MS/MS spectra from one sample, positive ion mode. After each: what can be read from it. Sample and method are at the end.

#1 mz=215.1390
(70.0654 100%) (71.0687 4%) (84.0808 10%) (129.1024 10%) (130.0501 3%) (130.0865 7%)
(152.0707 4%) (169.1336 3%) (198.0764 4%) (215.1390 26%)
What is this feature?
C10H19N2O3+; most likely C10H18N2O3 as [M+H]+. No structure assigned. RT 0.4 min.
Chance of each structure for C10H18N2O3 [M+H]+: H-Pro-Val-OH, CC(C)C(NC(=O)C1CCCN1)C(=O)O 0.16; none of these 0.84
Peak formulas, by exact mass: 70.0654: C4H8N+; 84.0808: C5H10N+; 129.1024: C6H13N2O+ (loss of C4H6O2); 130.0865: C6H12NO2+ (loss of C4H7NO); 152.0707: C8H10NO2+ (loss of C2H9NO); 215.1390: C10H19N2O3+ (precursor)

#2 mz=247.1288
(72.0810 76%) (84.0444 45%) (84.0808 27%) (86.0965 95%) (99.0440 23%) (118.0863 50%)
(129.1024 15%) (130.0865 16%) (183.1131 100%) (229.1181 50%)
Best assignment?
C10H19N2O5+; most likely C10H18N2O5 as [M+H]+. No structure assigned. Likely class: Carboxylic acids and derivatives. RT 0.4 min.
Chance of each structure for C10H18N2O5 [M+H]+: H-glu-val-oh, CC(C)C(NC(=O)C(N)CCC(=O)O)C(=O)O 0.49; gamma-glutamylvaline, CC(C)C(NC(=O)CCC(N)C(=O)O)C(=O)O 0.09; none of these 0.42
Peak formulas, by exact mass: 72.0810: C4H10N+; 84.0444: C4H6NO+; 84.0808: C5H10N+; 86.0965: C5H12N+; 99.0440: C5H7O2+; 118.0863: C5H12NO2+; 129.1024: C6H13N2O+; 130.0865: C6H12NO2+; 183.1131: C9H15N2O2+ (loss of CH2O2 + H2O); 229.1181: C10H17N2O4+ (loss of H2O)

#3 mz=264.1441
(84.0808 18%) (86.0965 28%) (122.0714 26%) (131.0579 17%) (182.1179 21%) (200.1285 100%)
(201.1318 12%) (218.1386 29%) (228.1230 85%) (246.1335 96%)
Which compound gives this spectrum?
C11H22NO6+; most likely C11H21NO6 as [M+H]+. No structure assigned. RT 0.4 min.
Chance of each structure for C11H21NO6 [M+H]+: CC(C)CC(NCC(=O)C(O)C(O)CO)C(=O)O 0.19; CC(C)CC(NCC1(O)OCC(O)C1O)C(=O)O (in silico) 0.06; none of these 0.75
Peak formulas, by exact mass: 84.0808: C5H10N+; 86.0965: C5H12N+; 182.1179: C10H16NO2+ (loss of CH6O4); 200.1285: C10H18NO3+ (loss of CH2O2 + H2O); 218.1386: C10H20NO4+ (loss of CH2O2); 228.1230: C11H18NO4+ (loss of 2 H2O); 246.1335: C11H20NO5+ (loss of H2O)

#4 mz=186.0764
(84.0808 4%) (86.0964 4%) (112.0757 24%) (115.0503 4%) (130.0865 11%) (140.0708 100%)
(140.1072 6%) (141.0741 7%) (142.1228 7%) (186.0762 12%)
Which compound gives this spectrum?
Composition C8H12NO4+; not identified further. RT 0.4 min.
Chance of each structure for C8H11NO4 [M+H]+: 1-(2-oxopropanoyl)pyrrolidine-2-carboxylic acid, CC(=O)C(=O)N1CCCC1C(=O)O 0.23; none of these 0.77
Peak formulas, by exact mass: 86.0964: C5H12N+ (loss of C3O4); 112.0757: C6H10NO+ (loss of C2H2O3); 130.0865: C6H12NO2+ (loss of C2O2); 140.0708: C7H10NO2+ (loss of CH2O2); 186.0762: C8H12NO4+ (precursor)

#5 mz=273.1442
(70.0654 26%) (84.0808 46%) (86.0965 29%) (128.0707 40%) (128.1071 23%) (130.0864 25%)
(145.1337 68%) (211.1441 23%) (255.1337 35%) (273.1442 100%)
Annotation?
C12H21N2O5+; most likely C12H20N2O5 as [M+H]+. No structure assigned. RT 0.4 min.
Chance of each structure for C12H20N2O5 [M+H]+: NCCCCC(NC(=O)CC=CCC(=O)O)C(=O)O (in silico) 0.07; NC(CCCCNC(=O)CC=CCC(=O)O)C(=O)O (in silico) 0.03; CC(=O)NCCCCCNC(=O)CCC(=O)C(=O)O (in silico) 0.03; none of these 0.87
Peak formulas, by exact mass: 70.0654: C4H8N+; 84.0808: C5H10N+; 86.0965: C5H12N+; 128.0707: C6H10NO2+; 128.1071: C7H14NO+; 130.0864: C6H12NO2+; 145.1337: C7H17N2O+; 211.1441: C11H19N2O2+ (loss of CH2O3); 255.1337: C12H19N2O4+ (loss of H2O); 273.1442: C12H21N2O5+ (precursor)

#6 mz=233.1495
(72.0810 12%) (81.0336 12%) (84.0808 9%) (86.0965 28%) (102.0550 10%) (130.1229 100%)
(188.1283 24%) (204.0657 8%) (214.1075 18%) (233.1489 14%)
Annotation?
C10H21N2O4+; most likely C10H20N2O4 as [M+H]+. No structure assigned. Likely class: Carboxylic acids and derivatives. RT 0.4 min.
Peak formulas, by exact mass: 72.0810: C4H10N+; 81.0336: C5H5O+; 84.0808: C5H10N+; 86.0965: C5H12N+; 102.0550: C4H8NO2+; 130.1229: C7H16NO+; 188.1283: C9H18NO3+ (loss of CH3NO); 233.1489: C10H21N2O4+ (precursor)

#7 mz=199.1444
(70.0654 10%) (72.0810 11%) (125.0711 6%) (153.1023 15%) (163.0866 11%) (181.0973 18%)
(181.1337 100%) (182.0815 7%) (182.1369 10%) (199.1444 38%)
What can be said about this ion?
Tentative composition C10H19N2O2+. RT 0.4 min.
Peak formulas, by exact mass: 70.0654: C4H8N+; 72.0810: C4H10N+; 125.0711: C6H9N2O+ (loss of C4H10O); 153.1023: C8H13N2O+ (loss of C2H6O); 181.1337: C10H17N2O+ (loss of H2O); 199.1444: C10H19N2O2+ (precursor)

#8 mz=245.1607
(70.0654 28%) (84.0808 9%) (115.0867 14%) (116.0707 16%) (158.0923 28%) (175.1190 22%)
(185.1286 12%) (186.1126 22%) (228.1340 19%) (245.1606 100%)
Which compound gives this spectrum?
C10H20N4O3, [M+H]+: C4:0 N-Acyl Arginine or an isomer (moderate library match). C(CCC(NC(=O)CCC)C(=O)O)N=C(N)N. RT 0.4 min.
Peak formulas, by exact mass: 70.0654: C4H8N+; 115.0867: C5H11N2O+; 116.0707: C5H10NO2+; 158.0923: C6H12N3O2+ (loss of C4H9NO); 175.1190: C6H15N4O2+ (loss of C4H6O); 185.1286: C9H17N2O2+ (loss of CH4N2O); 186.1126: C9H16NO3+ (loss of CH5N3); 228.1340: C10H18N3O3+ (loss of NH3); 245.1606: C10H21N4O3+ (precursor)

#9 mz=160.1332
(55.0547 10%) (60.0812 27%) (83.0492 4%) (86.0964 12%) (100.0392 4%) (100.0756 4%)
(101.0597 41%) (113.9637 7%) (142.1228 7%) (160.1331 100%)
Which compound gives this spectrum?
Composition C8H18NO2+; not identified further. RT 0.5 min.
Peak formulas, by exact mass: 55.0547: C4H7+; 60.0812: C3H10N+; 83.0492: C5H7O+ (loss of C3H11NO); 86.0964: C5H12N+ (loss of C3H6O2); 100.0756: C5H10NO+ (loss of C3H8O); 101.0597: C5H9O2+ (loss of C3H9N); 142.1228: C8H16NO+ (loss of H2O); 160.1331: C8H18NO2+ (precursor)

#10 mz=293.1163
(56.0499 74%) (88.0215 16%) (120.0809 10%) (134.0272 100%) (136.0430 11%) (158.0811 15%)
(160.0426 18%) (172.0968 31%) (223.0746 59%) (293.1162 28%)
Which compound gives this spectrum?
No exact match. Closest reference: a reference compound, CCCCCC(=O)NC(CCSCC(N)C(=O)O)C(=O)O ([M+H]+ 321.1479), shifted by -28.0313 (-C2H4). Formula C11H20N2O5S, [M+H]+. The link is tentative. RT 0.5 min.
Peak formulas, by exact mass: 88.0215: C3H6NS+; 134.0272: C4H8NO2S+; 136.0430: C4H10NO2S+; 158.0811: C7H12NO3+; 160.0426: C6H10NO2S+; 172.0968: C8H14NO3+; 223.0746: C7H15N2O4S+ (loss of C4H6O); 293.1162: C11H21N2O5S+ (precursor)

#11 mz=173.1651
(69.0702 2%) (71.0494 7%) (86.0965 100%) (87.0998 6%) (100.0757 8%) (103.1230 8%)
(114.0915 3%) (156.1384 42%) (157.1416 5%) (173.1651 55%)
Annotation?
C9H21N2O+; most likely C9H20N2O as [M+H]+. No structure assigned. Likely class: Carboximidic acids and derivatives. RT 0.5 min.
Chance of each structure for C9H20N2O [M+H]+: N-(5-aminopentyl)butanamide, CCCC(=O)NCCCCCN (in silico) 0.11; N-(5-aminopentyl)-2-methylpropanamide, CC(C)C(=O)NCCCCCN 0.05; none of these 0.84
Peak formulas, by exact mass: 71.0494: C4H7O+; 86.0965: C5H12N+ (loss of C4H9NO); 100.0757: C5H10NO+ (loss of C4H11N); 103.1230: C5H15N2+ (loss of C4H6O); 156.1384: C9H18NO+ (loss of NH3); 173.1651: C9H21N2O+ (precursor)

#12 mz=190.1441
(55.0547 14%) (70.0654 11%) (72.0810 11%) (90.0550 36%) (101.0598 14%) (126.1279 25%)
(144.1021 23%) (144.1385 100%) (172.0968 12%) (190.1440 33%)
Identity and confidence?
C9H20NO3+; most likely C9H19NO3 as [M+H]+. No structure assigned. Likely class: Carboxylic acids and derivatives. RT 0.5 min.
Peak formulas, by exact mass: 55.0547: C4H7+; 70.0654: C4H8N+; 72.0810: C4H10N+; 90.0550: C3H8NO2+; 101.0598: C5H9O2+ (loss of C4H11NO); 126.1279: C8H16N+ (loss of CH2O2 + H2O); 144.1021: C7H14NO2+ (loss of C2H6O); 144.1385: C8H18NO+ (loss of CH2O2); 190.1440: C9H20NO3+ (precursor)

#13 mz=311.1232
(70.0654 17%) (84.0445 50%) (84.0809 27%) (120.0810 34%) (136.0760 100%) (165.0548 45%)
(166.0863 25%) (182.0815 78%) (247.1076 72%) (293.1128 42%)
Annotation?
Tentative: alpha-Glutamyl-Tyrosine (C14H18N2O6, [M+H]+), NC(CCC(=O)O)C(=O)NC(Cc1ccc(O)cc1)C(=O)O, or a close isomer. RT 0.5 min.
Peak formulas, by exact mass: 84.0445: C4H6NO+; 84.0809: C5H10N+; 120.0810: C8H10N+; 136.0760: C8H10NO+; 165.0548: C9H9O3+; 166.0863: C9H12NO2+; 182.0815: C9H12NO3+; 247.1076: C13H15N2O3+ (loss of CH2O2 + H2O); 293.1128: C14H17N2O5+ (loss of H2O)

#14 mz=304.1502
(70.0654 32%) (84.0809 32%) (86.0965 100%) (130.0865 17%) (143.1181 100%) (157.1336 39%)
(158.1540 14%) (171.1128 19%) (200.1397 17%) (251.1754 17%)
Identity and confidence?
C12H22N3O6+; most likely C12H21N3O6 as [M+H]+. No structure assigned. RT 0.5 min.
Peak formulas, by exact mass: 70.0654: C4H8N+; 84.0809: C5H10N+; 86.0965: C5H12N+; 130.0865: C6H12NO2+; 143.1181: C7H15N2O+; 157.1336: C8H17N2O+; 158.1540: C9H20NO+; 171.1128: C8H15N2O2+; 200.1397: C9H18N3O2+

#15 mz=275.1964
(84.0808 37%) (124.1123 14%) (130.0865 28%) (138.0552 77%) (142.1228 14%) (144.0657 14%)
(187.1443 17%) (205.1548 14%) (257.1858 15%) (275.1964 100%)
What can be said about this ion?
C13H27N2O4+; most likely C13H26N2O4 as [M+H]+. No structure assigned. Likely class: Carboxylic acids and derivatives. RT 0.5 min.
Peak formulas, by exact mass: 84.0808: C5H10N+; 124.1123: C8H14N+; 130.0865: C6H12NO2+; 138.0552: C7H8NO2+; 142.1228: C8H16NO+; 144.0657: C6H10NO3+; 187.1443: C9H19N2O2+ (loss of C4H8O2); 205.1548: C9H21N2O3+ (loss of C4H6O); 257.1858: C13H25N2O3+ (loss of H2O); 275.1964: C13H27N2O4+ (precursor)

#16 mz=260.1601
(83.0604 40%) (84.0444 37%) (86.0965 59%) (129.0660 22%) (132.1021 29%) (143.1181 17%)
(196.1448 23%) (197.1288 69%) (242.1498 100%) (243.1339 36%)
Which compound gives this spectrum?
C11H22N3O4+; most likely C11H21N3O4 as [M+H]+. No structure assigned. RT 0.5 min.
Chance of each structure for C11H21N3O4 [M+H]+: Gln-Ile, CCC(C)C(NC(=O)C(N)CCC(N)=O)C(=O)O 0.10; Gln-Leu, CC(C)CC(NC(=O)C(N)CCC(N)=O)C(=O)O 0.06; none of these 0.84
Peak formulas, by exact mass: 83.0604: C4H7N2+; 84.0444: C4H6NO+; 86.0965: C5H12N+; 129.0660: C5H9N2O2+; 132.1021: C6H14NO2+; 143.1181: C7H15N2O+; 196.1448: C10H18N3O+ (loss of CH2O2 + H2O); 197.1288: C10H17N2O2+ (loss of CH5NO2); 242.1498: C11H20N3O3+ (loss of H2O); 243.1339: C11H19N2O4+ (loss of NH3)

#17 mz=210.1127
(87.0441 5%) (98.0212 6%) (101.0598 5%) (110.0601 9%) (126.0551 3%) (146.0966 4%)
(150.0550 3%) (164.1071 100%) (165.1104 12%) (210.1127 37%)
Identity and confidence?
Composition C11H16NO3+; not identified further. RT 0.5 min.
Peak formulas, by exact mass: 87.0441: C4H7O2+; 101.0598: C5H9O2+; 110.0601: C6H8NO+; 164.1071: C10H14NO+ (loss of CH2O2); 210.1127: C11H16NO3+ (precursor)

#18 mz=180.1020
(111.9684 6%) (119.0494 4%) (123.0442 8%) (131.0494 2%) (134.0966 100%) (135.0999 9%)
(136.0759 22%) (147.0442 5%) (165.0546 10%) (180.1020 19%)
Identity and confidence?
Composition C10H14NO2+; not identified further. Likely class: Carboxylic acids and derivatives. Possibly formed in the source. RT 0.6 min.
Peak formulas, by exact mass: 119.0494: C8H7O+ (loss of C2H7NO); 123.0442: C7H7O2+ (loss of C3H7N); 134.0966: C9H12N+ (loss of CH2O2); 136.0759: C8H10NO+ (loss of C2H4O); 180.1020: C10H14NO2+ (precursor)

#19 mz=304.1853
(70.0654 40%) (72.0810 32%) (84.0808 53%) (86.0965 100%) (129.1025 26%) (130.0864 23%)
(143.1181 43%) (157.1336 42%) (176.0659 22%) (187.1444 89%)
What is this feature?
C13H26N3O5+; most likely C13H25N3O5 as [M+H]+. No structure assigned. RT 0.6 min.
Peak formulas, by exact mass: 70.0654: C4H8N+; 72.0810: C4H10N+; 84.0808: C5H10N+; 86.0965: C5H12N+; 129.1025: C6H13N2O+; 130.0864: C6H12NO2+; 143.1181: C7H15N2O+; 157.1336: C8H17N2O+; 176.0659: C5H10N3O4+; 187.1444: C9H19N2O2+

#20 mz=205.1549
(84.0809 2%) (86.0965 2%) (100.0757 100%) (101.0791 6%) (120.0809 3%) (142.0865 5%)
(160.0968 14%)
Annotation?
Composition C9H21N2O3+; not identified further. RT 0.6 min.
Peak formulas, by exact mass: 100.0757: C5H10NO+; 142.0865: C7H12NO2+ (loss of C2H9NO); 160.0968: C7H14NO3+ (loss of C2H7N)

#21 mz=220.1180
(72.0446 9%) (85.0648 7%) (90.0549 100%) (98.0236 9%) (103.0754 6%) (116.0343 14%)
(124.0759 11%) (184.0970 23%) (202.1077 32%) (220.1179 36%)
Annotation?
[M+H]+ of pantothenic acid (C9H17NO5); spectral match. CC(C)(CO)C(O)C(=O)NCCC(=O)O. RT 0.6 min.
Peak formulas, by exact mass: 72.0446: C3H6NO+; 85.0648: C5H9O+; 90.0549: C3H8NO2+; 98.0236: C4H4NO2+; 103.0754: C5H11O2+ (*C(O)C(C)(C)CO); 116.0343: C4H6NO3+ (*C(=O)NCCC(=O)O); 124.0759: C7H10NO+ (loss of C2H8O4); 184.0970: C9H14NO3+ (loss of 2 H2O); 202.1077: C9H16NO4+ (loss of H2O); 220.1179: C9H18NO5+ (precursor)

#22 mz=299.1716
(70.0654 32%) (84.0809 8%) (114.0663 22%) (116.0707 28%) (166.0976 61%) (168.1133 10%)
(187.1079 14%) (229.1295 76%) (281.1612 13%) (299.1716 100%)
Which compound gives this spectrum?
C13H23N4O4+; most likely C13H22N4O4 as [M+H]+. No structure assigned. Likely class: Carboxylic acids and derivatives. RT 0.6 min.
Chance of each structure for C13H22N4O4 [M+H]+: CCCC(=O)NC(CCCN=C1NC(=O)C(C)N1)C(=O)O (in silico) 0.17; none of these 0.83
Peak formulas, by exact mass: 70.0654: C4H8N+; 84.0809: C5H10N+; 114.0663: C4H8N3O+; 116.0707: C5H10NO2+; 166.0976: C8H12N3O+; 168.1133: C8H14N3O+; 187.1079: C8H15N2O3+; 229.1295: C9H17N4O3+ (loss of C4H6O); 281.1612: C13H21N4O3+ (loss of H2O); 299.1716: C13H23N4O4+ (precursor)

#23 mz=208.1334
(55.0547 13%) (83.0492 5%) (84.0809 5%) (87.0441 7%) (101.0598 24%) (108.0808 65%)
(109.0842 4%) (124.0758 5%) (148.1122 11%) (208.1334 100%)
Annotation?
Composition C12H18NO2+; not identified further. RT 0.6 min.
Peak formulas, by exact mass: 55.0547: C4H7+; 83.0492: C5H7O+; 84.0809: C5H10N+; 87.0441: C4H7O2+; 101.0598: C5H9O2+; 108.0808: C7H10N+; 124.0758: C7H10NO+ (loss of C5H8O); 148.1122: C10H14N+ (loss of C2H4O2); 208.1334: C12H18NO2+ (precursor)

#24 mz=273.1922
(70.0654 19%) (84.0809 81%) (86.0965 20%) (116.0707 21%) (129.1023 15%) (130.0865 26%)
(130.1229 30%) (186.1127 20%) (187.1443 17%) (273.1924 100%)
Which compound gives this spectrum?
C12H25N4O3+; most likely C12H24N4O3 as [M+H]+. No structure assigned. Likely class: Carboxylic acids and derivatives. RT 0.7 min.
Peak formulas, by exact mass: 70.0654: C4H8N+; 84.0809: C5H10N+; 86.0965: C5H12N+; 116.0707: C5H10NO2+; 129.1023: C6H13N2O+; 130.0865: C6H12NO2+; 130.1229: C7H16NO+; 186.1127: C9H16NO3+ (loss of C3H9N3); 187.1443: C9H19N2O2+ (loss of C3H6N2O); 273.1924: C12H25N4O3+ (precursor)

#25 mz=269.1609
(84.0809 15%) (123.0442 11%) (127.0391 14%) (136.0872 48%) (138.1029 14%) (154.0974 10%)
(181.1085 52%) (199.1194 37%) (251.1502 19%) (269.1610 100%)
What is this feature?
C12H21N4O3+; most likely C12H20N4O3 as [M+H]+. No structure assigned. RT 0.7 min.
Peak formulas, by exact mass: 84.0809: C5H10N+; 123.0442: C7H7O2+; 127.0391: C6H7O3+; 136.0872: C7H10N3+; 138.1029: C7H12N3+; 154.0974: C7H12N3O+; 181.1085: C8H13N4O+ (loss of C4H8O2); 199.1194: C8H15N4O2+ (loss of C4H6O); 251.1502: C12H19N4O2+ (loss of H2O); 269.1610: C12H21N4O3+ (precursor)

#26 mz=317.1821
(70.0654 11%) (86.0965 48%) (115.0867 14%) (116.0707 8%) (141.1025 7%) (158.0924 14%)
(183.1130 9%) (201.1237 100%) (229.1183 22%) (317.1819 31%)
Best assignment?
C13H25N4O5+; most likely C13H24N4O5 as [M+H]+. No structure assigned. RT 0.7 min.
Peak formulas, by exact mass: 70.0654: C4H8N+; 86.0965: C5H12N+; 115.0867: C5H11N2O+; 116.0707: C5H10NO2+; 141.1025: C7H13N2O+; 158.0924: C6H12N3O2+; 183.1130: C9H15N2O2+; 201.1237: C9H17N2O3+; 229.1183: C10H17N2O4+ (loss of C3H8N2O); 317.1819: C13H25N4O5+ (precursor)

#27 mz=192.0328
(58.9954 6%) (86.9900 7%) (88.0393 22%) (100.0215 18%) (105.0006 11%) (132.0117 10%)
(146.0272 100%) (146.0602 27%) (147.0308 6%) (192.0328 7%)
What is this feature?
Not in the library, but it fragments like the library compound (CC(NC(CS)C(=O)O)C(=O)O) offset by -2.0157 = -H2. Ion C6H10NO4S+, neutral C6H9NO4S. Suggests two fewer hydrogens (one more ring or double bond). The link is tentative. RT 0.7 min.
Peak formulas, by exact mass: 58.9954: C2H3S+; 86.9900: C3H3OS+; 88.0393: C3H6NO2+; 100.0215: C4H6NS+ (loss of C2H4O4); 105.0006: C3H5O2S+ (loss of C3H5NO2); 146.0272: C5H8NO2S+ (loss of CH2O2); 192.0328: C6H10NO4S+ (precursor)

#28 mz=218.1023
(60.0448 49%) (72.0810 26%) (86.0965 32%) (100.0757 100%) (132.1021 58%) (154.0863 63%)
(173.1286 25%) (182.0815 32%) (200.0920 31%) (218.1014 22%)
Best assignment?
C9H16NO5+; most likely C9H15NO5 as [M+H]+. No structure assigned. RT 0.7 min.
Peak formulas, by exact mass: 60.0448: C2H6NO+; 72.0810: C4H10N+; 86.0965: C5H12N+; 100.0757: C5H10NO+; 132.1021: C6H14NO2+ (loss of C3H2O3); 154.0863: C8H12NO2+ (loss of CH2O2 + H2O); 182.0815: C9H12NO3+ (loss of 2 H2O); 200.0920: C9H14NO4+ (loss of H2O); 218.1014: C9H16NO5+ (precursor)

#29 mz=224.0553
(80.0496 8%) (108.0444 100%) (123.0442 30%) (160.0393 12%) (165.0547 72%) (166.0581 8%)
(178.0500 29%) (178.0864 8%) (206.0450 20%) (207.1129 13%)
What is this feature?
Composition C10H10NO5+; not identified further. RT 0.7 min.
Chance of each structure for C10H9NO5 [M+H]+: O=Cc1ccc2n1C(CC(=O)O)C(=O)OC2 (in silico) 0.10; O=C1C=CC(=NC(CC(=O)O)C(=O)O)C=C1 (in silico) 0.03; none of these 0.87
Peak formulas, by exact mass: 80.0496: C5H6N+; 108.0444: C6H6NO+; 123.0442: C7H7O2+; 160.0393: C9H6NO2+ (loss of CH2O2 + H2O); 165.0547: C9H9O3+ (loss of CHNO2); 178.0500: C9H8NO3+ (loss of CH2O2); 206.0450: C10H8NO4+ (loss of H2O)

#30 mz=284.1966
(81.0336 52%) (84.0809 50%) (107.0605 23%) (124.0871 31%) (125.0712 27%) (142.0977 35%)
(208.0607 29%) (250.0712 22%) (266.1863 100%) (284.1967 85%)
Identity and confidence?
C14H26N3O3+; most likely C14H25N3O3 as [M+H]+. No structure assigned. RT 0.7 min.
Chance of each structure for C14H25N3O3 [M+H]+: CCCCCC(O)CC(=O)NC(CO)Cc1cnc[nH]1 (in silico) 0.06; O=C(CCCCCCCO)NC(CO)Cc1cnc[nH]1 (in silico) 0.03; CCC(O)CCCCC(=O)NC(CO)Cc1cnc[nH]1 (in silico) 0.03; none of these 0.88
Peak formulas, by exact mass: 81.0336: C5H5O+; 84.0809: C5H10N+; 107.0605: C6H7N2+; 124.0871: C6H10N3+; 125.0712: C6H9N2O+; 142.0977: C6H12N3O+; 266.1863: C14H24N3O2+ (loss of H2O); 284.1967: C14H26N3O3+ (precursor)

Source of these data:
Species: Homo sapiens
MS platform: Q Exactive
Study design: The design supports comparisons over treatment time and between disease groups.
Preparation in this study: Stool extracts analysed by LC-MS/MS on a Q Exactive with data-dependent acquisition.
This injection: material: feces; clinical group: Crohn's disease; time: week 3
Title: Untargeted Metabolomics Samples UCSD
Keywords: untargeted metabolomics, LCMS
Repository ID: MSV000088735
